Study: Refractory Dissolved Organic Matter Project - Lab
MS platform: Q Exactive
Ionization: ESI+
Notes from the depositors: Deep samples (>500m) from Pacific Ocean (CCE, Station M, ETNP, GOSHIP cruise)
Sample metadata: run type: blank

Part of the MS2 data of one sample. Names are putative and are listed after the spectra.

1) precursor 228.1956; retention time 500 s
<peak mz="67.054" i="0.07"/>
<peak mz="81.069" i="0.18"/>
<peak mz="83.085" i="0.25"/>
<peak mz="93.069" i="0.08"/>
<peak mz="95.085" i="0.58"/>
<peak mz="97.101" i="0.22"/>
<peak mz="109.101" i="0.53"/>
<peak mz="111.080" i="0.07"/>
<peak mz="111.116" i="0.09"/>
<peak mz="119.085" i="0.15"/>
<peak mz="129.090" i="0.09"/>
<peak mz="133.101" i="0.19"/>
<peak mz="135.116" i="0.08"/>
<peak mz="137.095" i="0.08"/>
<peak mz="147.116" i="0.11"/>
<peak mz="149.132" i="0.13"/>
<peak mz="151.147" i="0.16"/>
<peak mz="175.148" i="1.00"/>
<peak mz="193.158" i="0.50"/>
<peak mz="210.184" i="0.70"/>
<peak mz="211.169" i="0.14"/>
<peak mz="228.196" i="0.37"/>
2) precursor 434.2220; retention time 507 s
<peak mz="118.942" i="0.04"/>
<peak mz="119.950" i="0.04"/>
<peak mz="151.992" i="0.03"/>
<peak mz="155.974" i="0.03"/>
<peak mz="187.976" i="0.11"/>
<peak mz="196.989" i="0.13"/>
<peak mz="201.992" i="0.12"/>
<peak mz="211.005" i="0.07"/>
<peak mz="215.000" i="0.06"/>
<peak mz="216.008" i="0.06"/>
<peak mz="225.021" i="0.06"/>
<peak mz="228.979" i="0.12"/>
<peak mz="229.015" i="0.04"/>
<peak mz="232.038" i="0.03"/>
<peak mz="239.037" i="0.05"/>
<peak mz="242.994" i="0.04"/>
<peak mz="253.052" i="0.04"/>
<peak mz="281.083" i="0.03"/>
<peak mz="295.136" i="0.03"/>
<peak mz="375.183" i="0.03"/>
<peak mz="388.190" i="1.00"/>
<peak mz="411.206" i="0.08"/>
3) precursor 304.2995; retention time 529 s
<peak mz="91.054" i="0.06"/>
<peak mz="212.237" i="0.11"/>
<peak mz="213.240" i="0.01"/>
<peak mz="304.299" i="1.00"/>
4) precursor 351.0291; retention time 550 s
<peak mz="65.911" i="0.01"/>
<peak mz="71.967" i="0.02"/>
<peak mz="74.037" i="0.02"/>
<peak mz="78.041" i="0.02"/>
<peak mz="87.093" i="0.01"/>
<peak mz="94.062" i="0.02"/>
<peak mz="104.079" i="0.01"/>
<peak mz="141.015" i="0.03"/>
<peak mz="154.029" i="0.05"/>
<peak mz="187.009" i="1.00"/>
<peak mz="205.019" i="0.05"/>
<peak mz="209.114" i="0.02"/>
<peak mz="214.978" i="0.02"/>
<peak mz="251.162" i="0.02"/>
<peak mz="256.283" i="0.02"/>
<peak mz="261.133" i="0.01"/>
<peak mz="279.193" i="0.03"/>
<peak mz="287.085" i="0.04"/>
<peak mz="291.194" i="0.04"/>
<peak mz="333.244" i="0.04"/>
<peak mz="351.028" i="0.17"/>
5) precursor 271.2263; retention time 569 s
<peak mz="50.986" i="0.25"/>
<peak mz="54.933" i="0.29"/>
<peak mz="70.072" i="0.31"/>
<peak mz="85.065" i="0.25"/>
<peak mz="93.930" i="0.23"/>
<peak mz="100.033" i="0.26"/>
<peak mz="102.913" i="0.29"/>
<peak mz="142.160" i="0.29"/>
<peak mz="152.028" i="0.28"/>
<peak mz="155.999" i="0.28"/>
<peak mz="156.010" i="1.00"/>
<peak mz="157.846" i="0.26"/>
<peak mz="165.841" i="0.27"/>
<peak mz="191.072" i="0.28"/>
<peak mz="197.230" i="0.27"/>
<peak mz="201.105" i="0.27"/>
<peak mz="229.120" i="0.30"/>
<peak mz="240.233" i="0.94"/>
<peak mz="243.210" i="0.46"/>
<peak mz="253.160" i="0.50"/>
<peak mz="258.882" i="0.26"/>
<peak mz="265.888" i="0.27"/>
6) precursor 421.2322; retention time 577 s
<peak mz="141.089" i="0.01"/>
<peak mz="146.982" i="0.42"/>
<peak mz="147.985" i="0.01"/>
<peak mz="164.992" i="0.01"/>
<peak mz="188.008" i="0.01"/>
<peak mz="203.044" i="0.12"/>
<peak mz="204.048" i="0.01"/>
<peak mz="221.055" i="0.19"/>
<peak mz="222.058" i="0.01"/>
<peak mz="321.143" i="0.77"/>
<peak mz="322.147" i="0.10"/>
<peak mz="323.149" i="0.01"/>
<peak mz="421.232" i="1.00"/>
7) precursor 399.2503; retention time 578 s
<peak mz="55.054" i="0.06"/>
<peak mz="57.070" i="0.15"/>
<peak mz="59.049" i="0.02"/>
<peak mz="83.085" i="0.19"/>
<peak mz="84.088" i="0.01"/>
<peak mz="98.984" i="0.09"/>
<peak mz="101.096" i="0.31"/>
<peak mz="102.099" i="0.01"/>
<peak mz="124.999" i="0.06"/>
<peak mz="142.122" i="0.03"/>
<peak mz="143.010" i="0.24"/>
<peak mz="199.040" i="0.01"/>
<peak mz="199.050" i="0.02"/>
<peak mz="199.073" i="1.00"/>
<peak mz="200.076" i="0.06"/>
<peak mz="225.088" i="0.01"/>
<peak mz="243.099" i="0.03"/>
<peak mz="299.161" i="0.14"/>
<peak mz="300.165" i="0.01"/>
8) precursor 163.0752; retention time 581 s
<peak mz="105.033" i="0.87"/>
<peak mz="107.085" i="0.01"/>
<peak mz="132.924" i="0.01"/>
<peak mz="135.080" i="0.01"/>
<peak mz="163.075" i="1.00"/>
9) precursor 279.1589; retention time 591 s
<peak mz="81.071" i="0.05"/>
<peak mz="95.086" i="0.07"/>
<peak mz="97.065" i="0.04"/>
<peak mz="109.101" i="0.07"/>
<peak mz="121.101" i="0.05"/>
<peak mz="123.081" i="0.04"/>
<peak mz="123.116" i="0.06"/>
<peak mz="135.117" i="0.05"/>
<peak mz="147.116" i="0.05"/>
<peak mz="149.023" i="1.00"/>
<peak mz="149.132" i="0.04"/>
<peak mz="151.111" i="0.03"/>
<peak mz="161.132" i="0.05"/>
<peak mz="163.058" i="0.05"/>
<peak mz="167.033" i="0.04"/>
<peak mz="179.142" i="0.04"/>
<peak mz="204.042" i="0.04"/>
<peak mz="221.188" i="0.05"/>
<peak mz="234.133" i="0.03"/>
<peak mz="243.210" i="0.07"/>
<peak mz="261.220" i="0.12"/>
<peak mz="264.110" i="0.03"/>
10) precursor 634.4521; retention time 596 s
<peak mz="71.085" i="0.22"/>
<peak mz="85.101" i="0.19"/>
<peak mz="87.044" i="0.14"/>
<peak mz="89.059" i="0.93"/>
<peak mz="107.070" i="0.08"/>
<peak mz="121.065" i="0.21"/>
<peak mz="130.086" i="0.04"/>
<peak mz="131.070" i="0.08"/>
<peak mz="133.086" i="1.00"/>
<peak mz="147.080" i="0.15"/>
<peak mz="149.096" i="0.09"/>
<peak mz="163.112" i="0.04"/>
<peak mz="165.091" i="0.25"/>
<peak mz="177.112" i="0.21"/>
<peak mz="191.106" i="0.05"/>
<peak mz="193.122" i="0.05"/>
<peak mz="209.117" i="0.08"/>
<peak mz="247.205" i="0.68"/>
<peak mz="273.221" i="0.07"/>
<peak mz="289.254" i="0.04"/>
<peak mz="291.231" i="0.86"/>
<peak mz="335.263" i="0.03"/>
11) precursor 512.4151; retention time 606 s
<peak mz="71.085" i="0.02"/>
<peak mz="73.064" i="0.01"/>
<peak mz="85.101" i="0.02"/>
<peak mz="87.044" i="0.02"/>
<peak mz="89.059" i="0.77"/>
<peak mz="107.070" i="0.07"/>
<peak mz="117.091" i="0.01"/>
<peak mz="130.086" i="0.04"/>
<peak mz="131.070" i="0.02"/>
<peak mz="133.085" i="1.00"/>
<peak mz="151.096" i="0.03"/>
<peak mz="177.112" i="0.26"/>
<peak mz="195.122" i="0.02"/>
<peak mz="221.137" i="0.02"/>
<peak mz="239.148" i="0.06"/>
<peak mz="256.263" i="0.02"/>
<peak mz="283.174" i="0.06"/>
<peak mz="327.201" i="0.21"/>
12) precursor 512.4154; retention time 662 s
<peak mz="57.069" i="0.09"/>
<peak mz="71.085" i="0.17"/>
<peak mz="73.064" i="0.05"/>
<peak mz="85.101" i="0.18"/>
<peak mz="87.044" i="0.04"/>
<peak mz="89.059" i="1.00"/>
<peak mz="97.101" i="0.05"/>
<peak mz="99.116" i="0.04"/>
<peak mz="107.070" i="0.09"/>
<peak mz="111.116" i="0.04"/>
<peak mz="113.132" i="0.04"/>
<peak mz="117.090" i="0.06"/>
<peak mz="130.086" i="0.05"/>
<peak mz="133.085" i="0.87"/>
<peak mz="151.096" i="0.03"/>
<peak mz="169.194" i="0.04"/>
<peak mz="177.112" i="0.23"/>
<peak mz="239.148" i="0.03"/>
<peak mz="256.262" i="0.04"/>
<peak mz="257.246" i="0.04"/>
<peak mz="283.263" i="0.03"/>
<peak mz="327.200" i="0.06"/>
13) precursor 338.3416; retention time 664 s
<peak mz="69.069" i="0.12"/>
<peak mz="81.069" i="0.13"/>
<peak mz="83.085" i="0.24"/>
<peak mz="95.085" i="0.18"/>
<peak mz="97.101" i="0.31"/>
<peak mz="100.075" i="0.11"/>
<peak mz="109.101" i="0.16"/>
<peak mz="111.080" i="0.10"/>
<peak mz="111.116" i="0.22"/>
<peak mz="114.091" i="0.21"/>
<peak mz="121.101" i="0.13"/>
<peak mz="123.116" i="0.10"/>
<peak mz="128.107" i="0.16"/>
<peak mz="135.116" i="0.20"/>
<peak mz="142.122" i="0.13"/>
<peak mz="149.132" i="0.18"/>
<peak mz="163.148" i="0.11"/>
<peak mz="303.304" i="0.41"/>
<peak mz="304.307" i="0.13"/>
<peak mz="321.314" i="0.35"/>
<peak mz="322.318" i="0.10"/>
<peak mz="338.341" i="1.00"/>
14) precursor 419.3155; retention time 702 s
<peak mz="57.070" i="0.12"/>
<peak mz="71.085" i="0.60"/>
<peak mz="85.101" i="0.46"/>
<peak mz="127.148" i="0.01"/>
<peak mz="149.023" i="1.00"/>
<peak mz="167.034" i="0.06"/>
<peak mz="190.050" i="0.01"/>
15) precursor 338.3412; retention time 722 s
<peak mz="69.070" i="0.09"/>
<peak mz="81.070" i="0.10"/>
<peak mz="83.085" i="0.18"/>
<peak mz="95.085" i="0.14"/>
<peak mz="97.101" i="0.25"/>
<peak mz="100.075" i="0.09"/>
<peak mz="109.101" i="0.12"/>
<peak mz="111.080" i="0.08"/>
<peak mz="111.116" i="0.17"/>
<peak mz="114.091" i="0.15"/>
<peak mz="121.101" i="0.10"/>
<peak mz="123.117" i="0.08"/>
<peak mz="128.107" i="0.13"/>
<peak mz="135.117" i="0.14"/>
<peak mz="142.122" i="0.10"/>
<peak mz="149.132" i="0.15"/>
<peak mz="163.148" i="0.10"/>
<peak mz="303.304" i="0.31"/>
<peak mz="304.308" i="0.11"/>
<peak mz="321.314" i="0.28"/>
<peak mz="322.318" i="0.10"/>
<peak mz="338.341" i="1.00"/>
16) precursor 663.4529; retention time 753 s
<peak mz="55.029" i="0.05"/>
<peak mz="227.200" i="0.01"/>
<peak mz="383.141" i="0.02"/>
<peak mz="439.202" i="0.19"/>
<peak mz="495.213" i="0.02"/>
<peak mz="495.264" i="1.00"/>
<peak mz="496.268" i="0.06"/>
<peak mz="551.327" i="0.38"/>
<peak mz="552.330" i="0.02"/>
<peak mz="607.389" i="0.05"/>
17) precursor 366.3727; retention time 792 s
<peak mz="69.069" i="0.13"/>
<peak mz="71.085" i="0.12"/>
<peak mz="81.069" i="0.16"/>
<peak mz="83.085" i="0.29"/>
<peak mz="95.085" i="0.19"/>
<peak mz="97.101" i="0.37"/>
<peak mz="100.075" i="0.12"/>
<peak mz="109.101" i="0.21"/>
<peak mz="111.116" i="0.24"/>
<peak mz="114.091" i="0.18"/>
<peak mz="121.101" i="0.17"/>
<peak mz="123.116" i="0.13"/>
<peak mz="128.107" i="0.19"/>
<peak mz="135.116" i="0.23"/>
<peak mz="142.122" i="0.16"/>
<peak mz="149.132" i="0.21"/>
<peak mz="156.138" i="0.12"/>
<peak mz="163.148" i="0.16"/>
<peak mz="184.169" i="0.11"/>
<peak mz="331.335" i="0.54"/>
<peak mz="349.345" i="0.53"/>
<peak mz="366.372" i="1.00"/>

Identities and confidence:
1 (228.1956): Ion formula C13H26NO2+; adduct and structure open. Class: Fatty Acyls.
Peak formulas, by exact mass: 67.054 = C5H7+ loss of C8H19NO2; 81.069 = C6H9+ loss of C7H17NO2; 83.085 = C6H11+ loss of C7H15NO2; 93.069 = C7H9+ loss of C6H17NO2; 95.085 = C7H11+ loss of C6H15NO2; 97.101 = C7H13+ loss of C6H13NO2; 109.101 = C8H13+ loss of C5H13NO2; 111.080 = C7H11O+ loss of C6H15NO; 111.116 = C8H15+ loss of C5H11NO2; 119.085 = C9H11+ loss of C4H15NO2; 129.090 = C7H13O2+ loss of C6H13N; 133.101 = C10H13+ loss of C3H13NO2; 135.116 = C10H15+ loss of C3H11NO2; 147.116 = C11H15+ loss of C2H11NO2; 149.132 = C11H17+ loss of C2H9NO2; 151.147 = C11H19+ loss of C2H7NO2; 175.148 = C13H19+ loss of 2 H2O + NH3; 193.158 = C13H21O+ loss of H2O + NH3; 210.184 = C13H24NO+ loss of H2O; 211.169 = C13H23O2+ loss of NH3; 228.196 = C13H26NO2+ precursor
2 (434.2220): Not annotated.
3 (304.2995): [M]+ of C21H38N: Benzododecinium, CCCCCCCCCCCC[N+](C)(C)Cc1ccccc1, or an isomer much like it. Class: Benzene and substituted derivatives. Confidence 0.97.
Possible structures for C21H38N [M]+ (probability): Benzododecinium, CCCCCCCCCCCC[N+](C)(C)Cc1ccccc1: 0.97; something else: 0.03
Peak formulas, by exact mass: 91.054 = C7H7+; 212.237 = C14H30N+ loss of C7H8; 304.299 = C21H38N+ precursor
4 (351.0291): Unassigned.
5 (271.2263): Unassigned.
6 (421.2322): C18H39NaO7P+; most likely C18H39O7P as [M+Na]+. No structure assigned. Class: Organic phosphoric acids and derivatives.
Possible structures for C18H39O7P [M+Na]+ (probability): Tri(butoxyethyl)phosphate, CCCCOCCOP(=O)(OCCOCCCC)OCCOCCCC: 0.17; something else: 0.83
Peak formulas, by exact mass: 146.982 = C2H5NaO4P+; 203.044 = C6H13NaO4P+; 221.055 = C6H15NaO5P+; 321.143 = C12H27NaO6P+ loss of C6H12O; 421.232 = C18H39NaO7P+ precursor
7 (399.2503): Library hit: Tri(butoxyethyl)phosphate; C18H39O7P; [M+H]+; CCCCOCCOP(=O)(OCCOCCCC)OCCOCCCC. (Organic acids and derivatives > Organic phosphoric acids and derivatives).
Peak formulas, by exact mass: 57.070 = C4H9+; 59.049 = C3H7O+; 83.085 = C6H11+; 98.984 = H4O4P+; 101.096 = C6H13O+; 124.999 = C2H6O4P+; 143.010 = C2H8O5P+; 199.073 = C6H16O5P+; 225.088 = C8H18O5P+ loss of C10H22O2; 243.099 = C8H20O6P+ loss of C10H20O; 299.161 = C12H28O6P+ loss of C6H12O
8 (163.0752): Ion formula C10H11O2+; adduct and structure open. May be an in-source fragment.
Peak formulas, by exact mass: 105.033 = C7H5O+ loss of C3H6O; 163.075 = C10H11O2+ precursor
9 (279.1589): C16H23O4+; most likely C16H22O4 as [M+H]+. No structure assigned. Class: Benzene and substituted derivatives.
Possible structures for C16H22O4 [M+H]+ (probability): Octyl hydrogen phthalate, CCCCCCCCOC(=O)c1ccccc1C(=O)O: 0.25; Dibutyl phthalate, CCCCOC(=O)c1ccccc1C(=O)OCCCC: 0.09; Diisobutyl phthalate, CC(C)COC(=O)c1ccccc1C(=O)OCC(C)C: 0.06; 1-O-butyl 2-O-tert-butyl benzene-1,2-dicarboxylate, CCCCOC(=O)c1ccccc1C(=O)OC(C)(C)C: 0.06; something else: 0.54
Peak formulas, by exact mass: 95.086 = C7H11+ loss of C9H12O4; 109.101 = C8H13+ loss of C8H10O4; 121.101 = C9H13+ loss of C7H10O4; 123.116 = C9H15+ loss of C7H8O4; 135.117 = C10H15+ loss of C6H8O4; 147.116 = C11H15+ loss of C5H8O4; 149.023 = C8H5O3+ loss of C8H18O; 161.132 = C12H17+ loss of C4H6O4
10 (634.4521): Putatively Nonoxynol-9 (C33H60O10, [M+NH4]+): CCCCCCCCCc1ccc(OCCOCCOCCOCCOCCOCCOCCOCCOCCO)cc1 Stereochemistry is not determined. (Benzenoids > Phenol ethers).
Peak formulas, by exact mass: 71.085 = C5H11+ (piece *CCCCC); 85.101 = C6H13+ (piece *CCCCCC); 87.044 = C4H7O2+; 89.059 = C4H9O2+ (piece *CCOCCO); 107.070 = C4H11O3+ (piece *OCCOCCO); 121.065 = C8H9O+; 131.070 = C6H11O3+; 133.086 = C6H13O3+ (piece *CCOCCOCCO); 147.080 = C10H11O+; 149.096 = C10H13O+; 163.112 = C11H15O+; 165.091 = C10H13O2+; 177.112 = C8H17O4+ (piece *CCOCCOCCOCCO); 191.106 = C12H15O2+; 193.122 = C12H17O2+; 209.117 = C12H17O3+; 247.205 = C17H27O+ (piece *CCOc1ccc(CCCCCCCCC)cc1); 273.221 = C19H29O+; 291.231 = C19H31O2+ (piece *CCOCCOc1ccc(CCCCCCCCC)cc1)
11 (512.4151): C26H58NO8+; most likely C26H54O8 as [M+NH4]+. No structure assigned. Class: Organooxygen compounds. Confidence 0.95.
Possible structures for C26H54O8 [M+NH4]+ (probability): Dodecylheptaglycol, CCCCCCCCCCCCOCCOCCOCCOCCOCCOCCOCCO: 0.30; CCCCCCCCCCC(C)OCCOCCOCCOCCOCCOCCOCCO (in silico): 0.05; something else: 0.65
Peak formulas, by exact mass: 89.059 = C4H9O2+; 107.070 = C4H11O3+; 133.085 = C6H13O3+; 177.112 = C8H17O4+; 239.148 = C10H23O6+; 283.174 = C12H27O7+; 327.201 = C14H31O8+ loss of C12H27N
12 (512.4154): Ion formula C26H58NO8+; adduct and structure open. Class: Organooxygen compounds.
Peak formulas, by exact mass: 57.069 = C4H9+; 71.085 = C5H11+; 73.064 = C4H9O+; 85.101 = C6H13+; 89.059 = C4H9O2+; 97.101 = C7H13+; 99.116 = C7H15+; 107.070 = C4H11O3+; 117.090 = C6H13O2+; 133.085 = C6H13O3+; 177.112 = C8H17O4+; 256.262 = C16H34NO+; 257.246 = C16H33O2+; 327.200 = C14H31O8+ loss of C12H27N
13 (338.3416): C22H44NO+; most likely C22H43NO as [M+H]+. No structure assigned. Class: Fatty Acyls. Confidence 0.99.
Peak formulas, by exact mass: 69.069 = C5H9+; 81.069 = C6H9+; 83.085 = C6H11+; 95.085 = C7H11+; 97.101 = C7H13+; 100.075 = C5H10NO+; 109.101 = C8H13+; 111.080 = C7H11O+; 111.116 = C8H15+; 114.091 = C6H12NO+; 121.101 = C9H13+; 123.116 = C9H15+; 128.107 = C7H14NO+; 135.116 = C10H15+; 142.122 = C8H16NO+ loss of C14H28; 149.132 = C11H17+ loss of C11H27NO; 163.148 = C12H19+ loss of C10H25NO; 303.304 = C22H39+ loss of H2O + NH3; 321.314 = C22H41O+ loss of NH3; 338.341 = C22H44NO+ precursor
14 (419.3155): Best formula C26H42O4 as [M+H]+; not identified further.
Peak formulas, by exact mass: 57.070 = C4H9+; 71.085 = C5H11+; 85.101 = C6H13+; 149.023 = C8H5O3+; 167.034 = C8H7O4+
15 (338.3412): C22H44NO+; most likely C22H43NO as [M+H]+. No structure assigned. Class: Fatty Acyls. Confidence 0.99.
Peak formulas, by exact mass: 69.070 = C5H9+; 81.070 = C6H9+; 83.085 = C6H11+; 95.085 = C7H11+; 97.101 = C7H13+; 100.075 = C5H10NO+; 109.101 = C8H13+; 111.080 = C7H11O+; 111.116 = C8H15+; 114.091 = C6H12NO+; 121.101 = C9H13+; 123.117 = C9H15+; 128.107 = C7H14NO+; 135.117 = C10H15+; 142.122 = C8H16NO+ loss of C14H28; 149.132 = C11H17+ loss of C11H27NO; 163.148 = C12H19+ loss of C10H25NO; 303.304 = C22H39+ loss of H2O + NH3; 321.314 = C22H41O+ loss of NH3; 338.341 = C22H44NO+ precursor
16 (663.4529): Level 2: Tris(2,4-di-tert-butylphenyl)phosphate | C42H63O4P | [M+H]+ | CC(C)(C)c1ccc(OP(=O)(Oc2ccc(C(C)(C)C)cc2C(C)(C)C)Oc2ccc(C(C)(C)C)cc2C(C)(C)C)c(C(C)(C)C)c1. Belongs to Organic acids and derivatives / Organic phosphoric acids and derivatives.
Peak formulas, by exact mass: 439.202 = C26H32O4P+; 495.264 = C30H40O4P+ loss of C12H24; 551.327 = C34H48O4P+ loss of C8H16; 607.389 = C38H56O4P+ loss of C4H8
17 (366.3727): C24H48NO+; most likely C24H47NO as [M+H]+. No structure assigned. Class: Fatty Acyls.
Peak formulas, by exact mass: 69.069 = C5H9+; 71.085 = C5H11+; 81.069 = C6H9+; 83.085 = C6H11+; 95.085 = C7H11+; 97.101 = C7H13+; 100.075 = C5H10NO+; 109.101 = C8H13+; 111.116 = C8H15+; 114.091 = C6H12NO+; 121.101 = C9H13+; 123.116 = C9H15+; 128.107 = C7H14NO+; 135.116 = C10H15+; 142.122 = C8H16NO+; 149.132 = C11H17+; 156.138 = C9H18NO+; 163.148 = C12H19+; 184.169 = C11H22NO+ loss of C13H26; 331.335 = C24H43+ loss of H2O + NH3; 349.345 = C24H45O+ loss of NH3; 366.372 = C24H48NO+ precursor
